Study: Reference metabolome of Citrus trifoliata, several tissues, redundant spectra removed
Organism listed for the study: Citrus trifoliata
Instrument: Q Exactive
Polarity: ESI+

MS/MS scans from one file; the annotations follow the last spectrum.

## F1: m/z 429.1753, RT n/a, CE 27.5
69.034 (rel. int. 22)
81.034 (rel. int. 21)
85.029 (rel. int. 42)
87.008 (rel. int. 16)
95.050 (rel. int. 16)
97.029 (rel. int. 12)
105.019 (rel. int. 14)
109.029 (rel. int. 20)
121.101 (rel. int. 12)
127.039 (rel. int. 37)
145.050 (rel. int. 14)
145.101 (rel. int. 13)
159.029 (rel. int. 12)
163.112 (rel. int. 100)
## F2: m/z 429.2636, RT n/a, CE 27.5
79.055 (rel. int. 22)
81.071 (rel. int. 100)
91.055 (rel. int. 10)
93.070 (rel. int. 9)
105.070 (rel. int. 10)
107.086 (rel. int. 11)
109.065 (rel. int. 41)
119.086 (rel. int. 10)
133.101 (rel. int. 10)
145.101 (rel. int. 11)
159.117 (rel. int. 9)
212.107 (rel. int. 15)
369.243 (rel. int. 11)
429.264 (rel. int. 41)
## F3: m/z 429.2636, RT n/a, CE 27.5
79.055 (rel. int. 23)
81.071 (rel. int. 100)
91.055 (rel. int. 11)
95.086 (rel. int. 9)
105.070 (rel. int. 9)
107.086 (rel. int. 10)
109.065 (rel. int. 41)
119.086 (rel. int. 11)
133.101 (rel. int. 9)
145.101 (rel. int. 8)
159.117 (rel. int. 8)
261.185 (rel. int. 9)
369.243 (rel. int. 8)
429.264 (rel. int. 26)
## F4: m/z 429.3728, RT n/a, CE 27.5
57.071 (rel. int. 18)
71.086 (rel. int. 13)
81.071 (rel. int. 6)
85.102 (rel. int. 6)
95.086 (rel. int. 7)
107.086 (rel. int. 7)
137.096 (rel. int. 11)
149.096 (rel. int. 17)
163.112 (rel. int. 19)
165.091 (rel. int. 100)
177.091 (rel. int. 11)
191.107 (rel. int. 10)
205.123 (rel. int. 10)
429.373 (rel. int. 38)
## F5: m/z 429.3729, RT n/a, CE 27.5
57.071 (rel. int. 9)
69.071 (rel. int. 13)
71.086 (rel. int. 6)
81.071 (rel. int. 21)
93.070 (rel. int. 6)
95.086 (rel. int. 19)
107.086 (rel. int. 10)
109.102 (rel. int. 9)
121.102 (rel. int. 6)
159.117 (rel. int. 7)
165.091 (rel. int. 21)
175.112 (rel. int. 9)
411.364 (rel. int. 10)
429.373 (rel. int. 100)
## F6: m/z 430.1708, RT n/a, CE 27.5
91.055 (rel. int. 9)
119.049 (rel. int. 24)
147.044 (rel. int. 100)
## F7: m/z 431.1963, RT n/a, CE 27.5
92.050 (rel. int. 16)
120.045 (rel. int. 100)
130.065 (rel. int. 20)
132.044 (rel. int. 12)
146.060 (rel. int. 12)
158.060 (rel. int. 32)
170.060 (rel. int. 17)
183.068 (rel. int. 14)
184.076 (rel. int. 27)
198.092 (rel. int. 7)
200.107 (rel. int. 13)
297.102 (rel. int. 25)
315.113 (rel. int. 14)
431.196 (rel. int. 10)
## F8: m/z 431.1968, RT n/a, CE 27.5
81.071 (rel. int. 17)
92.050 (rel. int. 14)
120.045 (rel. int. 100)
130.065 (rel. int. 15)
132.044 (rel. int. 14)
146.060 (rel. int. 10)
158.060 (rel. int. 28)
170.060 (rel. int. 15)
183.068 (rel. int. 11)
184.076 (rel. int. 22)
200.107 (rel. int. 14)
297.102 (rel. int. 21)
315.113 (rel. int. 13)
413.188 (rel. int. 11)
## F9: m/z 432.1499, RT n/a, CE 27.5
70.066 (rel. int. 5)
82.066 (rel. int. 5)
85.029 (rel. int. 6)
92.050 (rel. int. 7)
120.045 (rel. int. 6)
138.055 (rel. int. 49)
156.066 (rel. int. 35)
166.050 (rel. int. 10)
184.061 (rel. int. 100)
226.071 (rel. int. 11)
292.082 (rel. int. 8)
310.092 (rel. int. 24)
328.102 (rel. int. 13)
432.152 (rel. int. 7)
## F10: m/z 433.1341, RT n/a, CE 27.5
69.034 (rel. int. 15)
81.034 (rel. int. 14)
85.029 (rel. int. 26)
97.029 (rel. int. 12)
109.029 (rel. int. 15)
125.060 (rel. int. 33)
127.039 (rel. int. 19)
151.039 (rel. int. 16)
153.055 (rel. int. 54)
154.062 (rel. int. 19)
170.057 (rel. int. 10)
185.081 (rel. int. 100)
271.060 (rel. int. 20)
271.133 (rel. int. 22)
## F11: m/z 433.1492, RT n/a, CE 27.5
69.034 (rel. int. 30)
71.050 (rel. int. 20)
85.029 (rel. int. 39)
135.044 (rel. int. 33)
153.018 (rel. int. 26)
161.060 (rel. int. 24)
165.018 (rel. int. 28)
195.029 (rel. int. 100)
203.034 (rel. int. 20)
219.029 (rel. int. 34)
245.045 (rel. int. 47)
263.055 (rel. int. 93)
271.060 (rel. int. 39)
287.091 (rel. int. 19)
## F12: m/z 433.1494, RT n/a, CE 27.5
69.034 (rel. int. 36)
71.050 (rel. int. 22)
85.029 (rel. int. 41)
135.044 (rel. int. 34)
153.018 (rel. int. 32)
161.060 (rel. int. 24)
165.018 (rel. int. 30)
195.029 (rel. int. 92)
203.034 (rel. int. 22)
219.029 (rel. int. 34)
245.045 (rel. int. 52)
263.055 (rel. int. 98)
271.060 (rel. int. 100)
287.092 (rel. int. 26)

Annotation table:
F1 (429.1753): Ion C20H29O10+, likely [M+H]+ of C20H28O10; structure open. Confidence 0.93.
Fragment ions: 69.034: C4H5O+; 81.034: C5H5O+; 85.029: C4H5O2+; 87.008: C3H3O3+; 95.050: C6H7O+; 97.029: C5H5O2+; 105.019: C3H5O4+; 109.029: C6H5O2+; 121.101: C9H13+; 127.039: C6H7O3+; 145.050: C6H9O4+; 145.101: C11H13+; 159.029: C6H7O5+; 163.112: C11H15O+
F2 (429.2636): Ion formula C26H37O5+; adduct and structure open. Confidence 1.00.
Fragment ions: 79.055: C6H7+; 81.071: C6H9+; 91.055: C7H7+; 93.070: C7H9+; 105.070: C8H9+; 107.086: C8H11+; 109.065: C7H9O+; 119.086: C9H11+; 133.101: C10H13+; 145.101: C11H13+; 159.117: C12H15+; 369.243: C24H33O3+ (C2H4O2 lost); 429.264: C26H37O5+ (precursor)
F3 (429.2636): Ion formula C26H37O5+; adduct and structure open.
Fragment ions: 79.055: C6H7+; 81.071: C6H9+; 91.055: C7H7+; 95.086: C7H11+; 105.070: C8H9+; 107.086: C8H11+; 109.065: C7H9O+; 119.086: C9H11+; 133.101: C10H13+; 145.101: C11H13+; 159.117: C12H15+; 261.185: C17H25O2+; 369.243: C24H33O3+ (C2H4O2 lost); 429.264: C26H37O5+ (precursor)
F4 (429.3728): Ion formula C29H49O2+; adduct and structure open. Class: Prenol lipids. Confidence 0.99.
Fragment ions: 57.071: C4H9+; 71.086: C5H11+; 81.071: C6H9+; 85.102: C6H13+; 95.086: C7H11+; 107.086: C8H11+; 137.096: C9H13O+; 149.096: C10H13O+; 163.112: C11H15O+; 165.091: C10H13O2+; 177.091: C11H13O2+; 191.107: C12H15O2+; 205.123: C13H17O2+; 429.373: C29H49O2+ (precursor)
F5 (429.3729): Ion C29H49O2+, likely [M+H]+ of C29H48O2; structure open. Class: Steroids and steroid derivatives.
Fragment ions: 57.071: C4H9+; 69.071: C5H9+; 71.086: C5H11+; 81.071: C6H9+; 93.070: C7H9+; 95.086: C7H11+; 107.086: C8H11+; 109.102: C8H13+; 121.102: C9H13+; 159.117: C12H15+; 165.091: C10H13O2+; 175.112: C12H15O+; 411.364: C29H47O+ (H2O lost); 429.373: C29H49O2+ (precursor)
Chance of each structure for C29H48O2 [M+H]+: CCC(CCC(C)C1CCC2C3C(=O)C=C4CC(O)CCC4(C)C3CCC12C)C(C)C, p=0.46; Stigmastane-3,6-dione, CCC(CCC(C)C1CCC2C3CC(=O)C4CC(=O)CCC4(C)C3CCC12C)C(C)C, p=0.08; CCC(CCC(C)C1CCC2C3C(C=O)=C4CC(O)CCC4(C)C3CCC12C)C(C)C, p=0.04; CCC(CCC(C)C1CCC2C3C(=O)C(=O)C4CCCCC4(C)C3CCC12C)C(C)C, p=0.03; not listed, p=0.39
F6 (430.1708): Tentative composition C19H28NO10+.
Fragment ions: 91.055: C7H7+; 119.049: C8H7O+; 147.044: C9H7O2+
F7 (431.1963): Ion formula C26H27N2O4+; adduct and structure open.
Fragment ions: 92.050: C6H6N+; 120.045: C7H6NO+; 130.065: C9H8N+; 132.044: C8H6NO+; 146.060: C9H8NO+; 158.060: C10H8NO+; 170.060: C11H8NO+; 183.068: C12H9NO+•; 184.076: C12H10NO+; 198.092: C13H12NO+; 200.107: C13H14NO+; 297.102: C20H13N2O+; 315.113: C20H15N2O2+; 431.196: C26H27N2O4+ (precursor)
F8 (431.1968): Ion formula C26H27N2O4+; adduct and structure open. Confidence 0.96.
Fragment ions: 81.071: C6H9+; 92.050: C6H6N+; 120.045: C7H6NO+; 130.065: C9H8N+; 132.044: C8H6NO+; 146.060: C9H8NO+; 158.060: C10H8NO+; 170.060: C11H8NO+; 183.068: C12H9NO+•; 184.076: C12H10NO+; 200.107: C13H14NO+; 297.102: C20H13N2O+; 315.113: C20H15N2O2+; 413.188: C26H25N2O3+ (H2O lost)
F9 (432.1499): Ion formula C18H26NO11+; adduct and structure open.
Fragment ions: 70.066: C4H8N+; 82.066: C5H8N+; 85.029: C4H5O2+; 92.050: C6H6N+; 120.045: C7H6NO+; 138.055: C7H8NO2+; 156.066: C7H10NO3+; 166.050: C8H8NO3+; 184.061: C8H10NO4+; 226.071: C10H12NO5+; 310.092: C14H16NO7+; 328.102: C14H18NO8+; 432.152: C18H26NO11+ (precursor)
F10 (433.1341): Ion C18H25O12+, likely [M+H]+ of C18H24O12; structure open. Confidence 0.95.
Fragment ions: 69.034: C4H5O+; 81.034: C5H5O+; 85.029: C4H5O2+; 97.029: C5H5O2+; 109.029: C6H5O2+; 125.060: C7H9O2+; 127.039: C6H7O3+; 151.039: C8H7O3+; 153.055: C8H9O3+; 154.062: C8H10O3+•; 170.057: C8H10O4+•; 185.081: C9H13O4+; 271.060: C15H11O5+
F11 (433.1492): Ion C22H25O9+, likely [M+H]+ of C22H24O9; structure open. Confidence 0.88.
Fragment ions: 69.034: C4H5O+; 71.050: C4H7O+; 85.029: C4H5O2+; 135.044: C8H7O2+; 153.018: C7H5O4+; 161.060: C10H9O2+; 165.018: C8H5O4+; 195.029: C9H7O5+; 203.034: C11H7O4+; 219.029: C11H7O5+; 245.045: C13H9O5+; 263.055: C13H11O6+; 271.060: C15H11O5+; 287.091: C16H15O5+
F12 (433.1494): Ion formula C22H25O9+; adduct and structure open. Confidence 0.99.
Fragment ions: 69.034: C4H5O+; 71.050: C4H7O+; 85.029: C4H5O2+; 135.044: C8H7O2+; 153.018: C7H5O4+; 161.060: C10H9O2+; 165.018: C8H5O4+; 195.029: C9H7O5+; 203.034: C11H7O4+; 219.029: C11H7O5+; 245.045: C13H9O5+; 263.055: C13H11O6+; 271.060: C15H11O5+; 287.092: C16H15O5+
